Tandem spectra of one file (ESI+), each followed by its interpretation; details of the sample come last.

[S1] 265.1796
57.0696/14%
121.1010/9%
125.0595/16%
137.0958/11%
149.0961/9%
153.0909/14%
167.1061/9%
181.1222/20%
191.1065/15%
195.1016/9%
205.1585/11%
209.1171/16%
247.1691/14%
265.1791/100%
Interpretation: The ion is C16H25O3+. Observed at 13.9 min.
Fragment ions: 57.0696 C4H9+; 121.1010 C9H13+; 125.0595 C7H9O2+; 137.0958 C9H13O+; 149.0961 C10H13O+; 153.0909 C9H13O2+; 167.1061 C10H15O2+ loss of C6H10O; 181.1222 C11H17O2+ loss of C5H8O; 191.1065 C12H15O2+ loss of C4H10O; 195.1016 C11H15O3+ loss of C5H10; 205.1585 C14H21O+ loss of C2H4O2; 209.1171 C12H17O3+ loss of C4H8; 247.1691 C16H23O2+ loss of H2O; 265.1791 precursor

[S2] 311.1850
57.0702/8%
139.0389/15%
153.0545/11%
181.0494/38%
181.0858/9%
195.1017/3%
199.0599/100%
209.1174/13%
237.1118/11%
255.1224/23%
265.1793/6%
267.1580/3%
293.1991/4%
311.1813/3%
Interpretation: The ion is C17H27O5+. Observed at 13.9 min.
Fragment ions: 57.0702 C4H9+; 139.0389 C7H7O3+; 153.0545 C8H9O3+; 181.0494 C9H9O4+; 181.0858 C10H13O3+; 199.0599 C9H11O5+; 209.1174 C12H17O3+; 237.1118 C13H17O4+ loss of C4H10O; 255.1224 C13H19O5+ loss of C4H8; 265.1793 C16H25O3+ loss of CH2O2; 311.1813 precursor

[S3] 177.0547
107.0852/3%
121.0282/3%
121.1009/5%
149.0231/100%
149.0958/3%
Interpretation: The ion is C10H9O3+. Observed at 13.9 min.
Fragment ions: 149.0231 C8H5O3+ loss of C2H4
Candidates for C10H10O4 [M+H-H2O]+, with the chance of each: 19% Monoethyl phthalate, CCOC(=O)c1ccccc1C(=O)O; 81% not listed

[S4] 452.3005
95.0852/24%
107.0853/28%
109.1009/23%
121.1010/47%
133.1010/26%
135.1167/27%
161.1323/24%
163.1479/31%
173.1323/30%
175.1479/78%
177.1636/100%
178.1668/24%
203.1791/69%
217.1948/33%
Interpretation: The ion is C25H42NO6+. Observed at 13.9 min.
Fragment ions: 95.0852 C7H11+; 107.0853 C8H11+; 109.1009 C8H13+; 121.1010 C9H13+; 133.1010 C10H13+; 135.1167 C10H15+; 161.1323 C12H17+; 163.1479 C12H19+; 173.1323 C13H17+; 175.1479 C13H19+; 177.1636 C13H21+; 203.1791 C15H23+; 217.1948 C16H25+

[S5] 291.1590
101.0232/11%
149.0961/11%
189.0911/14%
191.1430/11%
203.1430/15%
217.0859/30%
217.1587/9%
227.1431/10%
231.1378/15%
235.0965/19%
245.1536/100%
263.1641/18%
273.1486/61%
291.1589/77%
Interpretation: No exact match. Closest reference: Terrecyclic Acid, C=C1C(=O)CC2C3CCC(C(=O)O)C12CC3(C)C ([M+H]+ 249.1485), shifted by +42.0106 (+C2H2O). Likely C17H22O4, observed as [M+H]+. The formula is firmer than the structure. Observed at 13.9 min.
Fragment ions: 149.0961 C10H13O+; 189.0911 C12H13O2+; 203.1430 C14H19O+ loss of C3H4O3; 217.0859 C13H13O3+ loss of C4H10O; 217.1587 C15H21O+ loss of C2H2O3; 227.1431 C16H19O+ loss of CH2O2 + H2O; 231.1378 C15H19O2+ loss of C2H4O2; 235.0965 C13H15O4+ loss of C4H8; 245.1536 C16H21O2+ loss of CH2O2; 263.1641 C16H23O3+ loss of CO; 273.1486 C17H21O3+ loss of H2O; 291.1589 precursor

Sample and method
Source: Ostreopsis
Acquired on: LTQ Orbitrap Elite
Preparation in this study: Culture supernatant extracted by solid phase extraction on PPL at pH 2 or pH 8, eluted with methanol; LC-MS/MS on LTQ Orbitrap Elite, HCD 25 fragmentation in some runs.
This injection: extract: PPL solid phase extraction at pH 8; material: culture supernatant
Study: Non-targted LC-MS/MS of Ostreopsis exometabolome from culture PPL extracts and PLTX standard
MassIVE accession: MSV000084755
